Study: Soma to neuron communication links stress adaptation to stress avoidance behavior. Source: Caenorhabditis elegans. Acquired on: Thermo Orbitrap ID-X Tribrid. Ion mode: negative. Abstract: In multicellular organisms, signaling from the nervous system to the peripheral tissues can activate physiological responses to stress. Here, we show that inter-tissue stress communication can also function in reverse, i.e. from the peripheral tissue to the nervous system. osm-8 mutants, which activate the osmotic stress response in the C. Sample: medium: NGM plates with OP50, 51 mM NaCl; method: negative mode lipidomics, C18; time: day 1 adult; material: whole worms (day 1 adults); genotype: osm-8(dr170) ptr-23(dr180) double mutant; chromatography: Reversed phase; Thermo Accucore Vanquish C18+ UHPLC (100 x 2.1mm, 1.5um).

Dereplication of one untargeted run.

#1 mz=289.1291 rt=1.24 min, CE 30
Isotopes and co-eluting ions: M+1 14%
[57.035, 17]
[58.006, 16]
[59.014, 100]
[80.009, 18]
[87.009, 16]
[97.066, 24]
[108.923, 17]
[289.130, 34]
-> Tentative composition C13H21O7-. Confidence 0.77.
Peaks:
m/z 289.130 C13H21O7- precursor
m/z 97.066 C6H9O-
m/z 87.009 C3H3O3-
m/z 59.014 C2H3O2-
m/z 57.035 C3H5O-

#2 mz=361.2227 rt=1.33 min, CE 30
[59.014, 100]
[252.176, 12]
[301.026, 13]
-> Composition C18H33O7-; not identified further. Confidence 0.93.
Peaks:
m/z 59.014 C2H3O2-

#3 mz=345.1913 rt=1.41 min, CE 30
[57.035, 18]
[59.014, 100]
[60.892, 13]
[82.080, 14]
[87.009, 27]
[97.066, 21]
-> Composition C17H29O7-; not identified further. Confidence 0.98.
Peaks:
m/z 97.066 C6H9O-
m/z 87.009 C3H3O3-
m/z 59.014 C2H3O2-
m/z 57.035 C3H5O-

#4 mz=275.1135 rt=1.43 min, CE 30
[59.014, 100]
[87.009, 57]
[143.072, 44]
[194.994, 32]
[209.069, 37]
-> Composition C12H19O7-; not identified further. Confidence 0.91.
Peaks:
m/z 143.072 C7H11O3-
m/z 87.009 C3H3O3-
m/z 59.014 C2H3O2-

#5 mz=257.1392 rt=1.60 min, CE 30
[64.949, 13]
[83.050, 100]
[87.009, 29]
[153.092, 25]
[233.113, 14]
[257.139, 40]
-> Composition C13H21O5-; not identified further. Confidence 0.96.
Peaks:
m/z 257.139 C13H21O5- precursor
m/z 153.092 C9H13O2-
m/z 87.009 C3H3O3-
m/z 83.050 C5H7O-

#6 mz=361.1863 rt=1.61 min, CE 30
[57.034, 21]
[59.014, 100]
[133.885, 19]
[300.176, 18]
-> Composition C17H29O8-; not identified further. Confidence 0.99.
Peaks:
m/z 59.014 C2H3O2-
m/z 57.034 C3H5O-

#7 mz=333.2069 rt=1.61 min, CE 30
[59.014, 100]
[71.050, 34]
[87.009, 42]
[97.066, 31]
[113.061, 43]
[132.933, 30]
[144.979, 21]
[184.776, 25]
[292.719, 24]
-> Composition C20H29O4-; not identified further. Confidence 0.98.
Peaks:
m/z 113.061 C6H9O2-
m/z 97.066 C6H9O-
m/z 87.009 C3H3O3-
m/z 71.050 C4H7O-
m/z 59.014 C2H3O2-
Structure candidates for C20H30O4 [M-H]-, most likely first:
0.12 11-epi-sinulariolide, C=C1C(=O)OC2(C)CCC1CC1OC1(C)CCC=C(C)CCC2O
0.03 C=CC1(C)CCC(C(C)=O)C(OC(=O)C=CC(C)(C)O)C1C(=C)C
0.85 something else

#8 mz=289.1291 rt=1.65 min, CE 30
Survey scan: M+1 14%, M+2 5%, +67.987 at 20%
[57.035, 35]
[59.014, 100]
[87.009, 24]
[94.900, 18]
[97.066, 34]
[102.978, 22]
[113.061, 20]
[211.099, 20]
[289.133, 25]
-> Tentative composition C13H21O7-. Confidence 0.77.
Peaks:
m/z 211.099 C11H15O4-
m/z 113.061 C6H9O2-
m/z 97.066 C6H9O-
m/z 87.009 C3H3O3-
m/z 59.014 C2H3O2-
m/z 57.035 C3H5O-

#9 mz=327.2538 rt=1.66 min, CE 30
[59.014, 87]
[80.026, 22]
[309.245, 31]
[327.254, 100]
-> Composition C19H35O4-; not identified further. Confidence 0.99.
Peaks:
m/z 327.254 C19H35O4- precursor
m/z 80.026 C5H4O-•
m/z 59.014 C2H3O2-

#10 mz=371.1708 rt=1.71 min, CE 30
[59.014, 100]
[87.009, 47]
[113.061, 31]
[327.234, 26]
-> Composition C18H27O8-; not identified further. Confidence 0.91.
Peaks:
m/z 113.061 C6H9O2-
m/z 87.009 C3H3O3-
m/z 59.014 C2H3O2-

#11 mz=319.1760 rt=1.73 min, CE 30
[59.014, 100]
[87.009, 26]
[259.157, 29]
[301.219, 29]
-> Composition C15H27O7-; not identified further. Confidence 0.98.
Peaks:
m/z 87.009 C3H3O3-
m/z 59.014 C2H3O2-

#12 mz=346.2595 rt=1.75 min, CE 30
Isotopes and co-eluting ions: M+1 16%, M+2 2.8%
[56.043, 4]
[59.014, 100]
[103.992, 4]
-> Composition C18H36NO5-; not identified further. Confidence 0.97.
Peaks:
m/z 59.014 C2H3O2-

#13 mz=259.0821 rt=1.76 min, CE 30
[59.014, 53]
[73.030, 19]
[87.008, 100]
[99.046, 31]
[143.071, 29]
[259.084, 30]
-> Composition C11H15O7-; not identified further. Confidence 0.99.
Peaks:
m/z 259.084 C11H15O7- precursor
m/z 143.071 C7H11O3-
m/z 99.046 C5H7O2-
m/z 87.008 C3H3O3-
m/z 73.030 C3H5O2-
m/z 59.014 C2H3O2-

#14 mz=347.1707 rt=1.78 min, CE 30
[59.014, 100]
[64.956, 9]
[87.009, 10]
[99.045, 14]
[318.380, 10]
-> Composition C16H27O8-; not identified further. Confidence 0.99.
Peaks:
m/z 99.045 C5H7O2-
m/z 87.009 C3H3O3-
m/z 59.014 C2H3O2-

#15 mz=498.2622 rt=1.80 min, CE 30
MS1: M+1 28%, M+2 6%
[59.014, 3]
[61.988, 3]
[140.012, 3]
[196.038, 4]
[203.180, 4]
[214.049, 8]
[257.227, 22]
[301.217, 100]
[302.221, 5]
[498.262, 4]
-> LPE 20:5, C25H42NO7P, [M-H]-; lysophosphatidylethanolamine by its class-specific fragments. The chain is known only by its carbons and double bonds.
Peaks:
m/z 498.262 C25H41NO7P- precursor
m/z 301.217 C20H29O2-
m/z 257.227 C19H29-
m/z 214.049 C5H13NO6P-
m/z 203.180 C15H23-

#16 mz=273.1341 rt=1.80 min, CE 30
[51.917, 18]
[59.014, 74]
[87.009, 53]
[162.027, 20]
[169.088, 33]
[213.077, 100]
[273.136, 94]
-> Composition C13H21O6-; not identified further. Confidence 1.00.
Peaks:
m/z 273.136 C13H21O6- precursor
m/z 213.077 C10H13O5-
m/z 87.009 C3H3O3-
m/z 59.014 C2H3O2-

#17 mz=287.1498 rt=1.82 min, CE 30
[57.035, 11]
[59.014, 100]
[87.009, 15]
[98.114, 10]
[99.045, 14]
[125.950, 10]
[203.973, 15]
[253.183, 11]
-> Composition C14H23O6-; not identified further. Confidence 0.99.
Peaks:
m/z 99.045 C5H7O2-
m/z 87.009 C3H3O3-
m/z 59.014 C2H3O2-
m/z 57.035 C3H5O-

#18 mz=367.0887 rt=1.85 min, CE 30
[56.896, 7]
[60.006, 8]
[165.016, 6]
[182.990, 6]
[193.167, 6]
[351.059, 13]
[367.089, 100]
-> No annotation.

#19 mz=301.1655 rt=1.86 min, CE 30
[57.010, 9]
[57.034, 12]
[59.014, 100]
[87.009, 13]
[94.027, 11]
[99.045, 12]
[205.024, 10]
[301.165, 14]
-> Composition C15H25O6-; not identified further. Confidence 0.99.
Peaks:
m/z 301.165 C15H25O6- precursor
m/z 99.045 C5H7O2-
m/z 87.009 C3H3O3-
m/z 59.014 C2H3O2-
m/z 57.034 C3H5O-

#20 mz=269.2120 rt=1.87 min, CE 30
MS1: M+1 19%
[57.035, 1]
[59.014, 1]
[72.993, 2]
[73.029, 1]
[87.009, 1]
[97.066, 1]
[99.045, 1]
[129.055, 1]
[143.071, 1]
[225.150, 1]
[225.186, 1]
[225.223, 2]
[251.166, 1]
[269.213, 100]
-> Likely formula C16H30O3 ([M-H]-, ion C16H29O3-). Confidence 0.87.
Peaks:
m/z 269.213 C16H29O3- precursor
m/z 225.223 C15H29O-
m/z 225.186 C14H25O2-
m/z 225.150 C13H21O3-
m/z 143.071 C7H11O3-
m/z 129.055 C6H9O3-
m/z 99.045 C5H7O2-
m/z 97.066 C6H9O-
m/z 87.009 C3H3O3-
m/z 73.029 C3H5O2-
m/z 72.993 C2HO3-
m/z 59.014 C2H3O2-
m/z 57.035 C3H5O-

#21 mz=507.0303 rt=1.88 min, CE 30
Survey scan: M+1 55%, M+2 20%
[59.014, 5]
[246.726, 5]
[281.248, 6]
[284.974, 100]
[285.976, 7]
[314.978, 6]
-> Unknown.

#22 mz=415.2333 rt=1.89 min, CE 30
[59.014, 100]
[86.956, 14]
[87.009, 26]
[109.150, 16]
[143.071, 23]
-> Composition C21H35O8-; not identified further. Confidence 0.97.
Peaks:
m/z 143.071 C7H11O3-
m/z 87.009 C3H3O3-
m/z 59.014 C2H3O2-

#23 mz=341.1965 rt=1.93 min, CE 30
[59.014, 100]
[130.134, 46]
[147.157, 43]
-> Composition C18H29O6-; not identified further. Confidence 0.91.
Peaks:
m/z 59.014 C2H3O2-

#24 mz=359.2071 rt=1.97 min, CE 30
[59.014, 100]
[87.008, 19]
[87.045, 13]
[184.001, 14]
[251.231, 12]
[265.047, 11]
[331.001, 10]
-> Composition C18H31O7-; not identified further. Confidence 0.98.
Peaks:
m/z 87.045 C4H7O2-
m/z 87.008 C3H3O3-
m/z 59.014 C2H3O2-

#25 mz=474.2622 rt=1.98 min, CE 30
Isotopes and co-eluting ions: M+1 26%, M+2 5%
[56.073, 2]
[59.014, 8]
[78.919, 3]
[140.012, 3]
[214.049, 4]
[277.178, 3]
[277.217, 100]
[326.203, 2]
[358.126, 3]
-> Fragments are those of a lysophosphatidylethanolamine. Mass fits LPE 18:3, C23H42NO7P, as [M-H]-.
Peaks:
m/z 277.217 C18H29O2-
m/z 59.014 C2H3O2-

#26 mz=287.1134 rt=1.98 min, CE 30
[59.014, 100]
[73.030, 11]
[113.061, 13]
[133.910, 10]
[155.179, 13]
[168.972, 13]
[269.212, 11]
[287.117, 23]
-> Composition C13H19O7-; not identified further. Confidence 0.99.
Peaks:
m/z 113.061 C6H9O2-
m/z 73.030 C3H5O2-
m/z 59.014 C2H3O2-

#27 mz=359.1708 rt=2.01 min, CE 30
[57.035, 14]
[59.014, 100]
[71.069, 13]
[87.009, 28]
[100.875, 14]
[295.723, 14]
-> Composition C17H27O8-; not identified further. Confidence 0.99.
Peaks:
m/z 87.009 C3H3O3-
m/z 59.014 C2H3O2-
m/z 57.035 C3H5O-

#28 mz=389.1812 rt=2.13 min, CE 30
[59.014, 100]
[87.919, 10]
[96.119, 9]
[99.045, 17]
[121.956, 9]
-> Composition C18H29O9-; not identified further. Confidence 0.92.
Peaks:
m/z 99.045 C5H7O2-
m/z 59.014 C2H3O2-

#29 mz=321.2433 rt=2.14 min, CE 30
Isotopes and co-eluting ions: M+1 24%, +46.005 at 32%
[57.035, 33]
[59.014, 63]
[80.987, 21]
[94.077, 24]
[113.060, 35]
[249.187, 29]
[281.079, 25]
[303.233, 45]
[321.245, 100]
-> Composition C20H33O3-; not identified further. Confidence 0.99.
Peaks:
m/z 321.245 C20H33O3- precursor
m/z 303.233 C20H31O2-
m/z 113.060 C6H9O2-
m/z 59.014 C2H3O2-
m/z 57.035 C3H5O-

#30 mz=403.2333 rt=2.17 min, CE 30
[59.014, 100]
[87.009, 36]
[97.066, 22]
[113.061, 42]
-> Composition C20H35O8-; not identified further. Confidence 0.98.
Peaks:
m/z 113.061 C6H9O2-
m/z 97.066 C6H9O-
m/z 87.009 C3H3O3-
m/z 59.014 C2H3O2-

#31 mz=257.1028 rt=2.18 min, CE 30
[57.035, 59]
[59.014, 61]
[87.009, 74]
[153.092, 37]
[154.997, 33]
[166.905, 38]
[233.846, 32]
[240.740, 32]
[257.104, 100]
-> Composition C12H17O6-; not identified further. Confidence 0.99.
Peaks:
m/z 257.104 C12H17O6- precursor
m/z 153.092 C9H13O2-
m/z 87.009 C3H3O3-
m/z 59.014 C2H3O2-
m/z 57.035 C3H5O-

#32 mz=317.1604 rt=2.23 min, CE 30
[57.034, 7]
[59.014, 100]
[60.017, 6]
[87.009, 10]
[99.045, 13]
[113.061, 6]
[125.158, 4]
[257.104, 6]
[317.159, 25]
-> Composition C15H25O7-; not identified further. Confidence 0.92.
Peaks:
m/z 317.159 C15H25O7- precursor
m/z 113.061 C6H9O2-
m/z 99.045 C5H7O2-
m/z 87.009 C3H3O3-
m/z 59.014 C2H3O2-
m/z 57.034 C3H5O-

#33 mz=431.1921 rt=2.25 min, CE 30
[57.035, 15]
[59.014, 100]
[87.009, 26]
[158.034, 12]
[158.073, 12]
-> Composition C20H31O10-; not identified further. Confidence 0.90.
Peaks:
m/z 87.009 C3H3O3-
m/z 59.014 C2H3O2-
m/z 57.035 C3H5O-
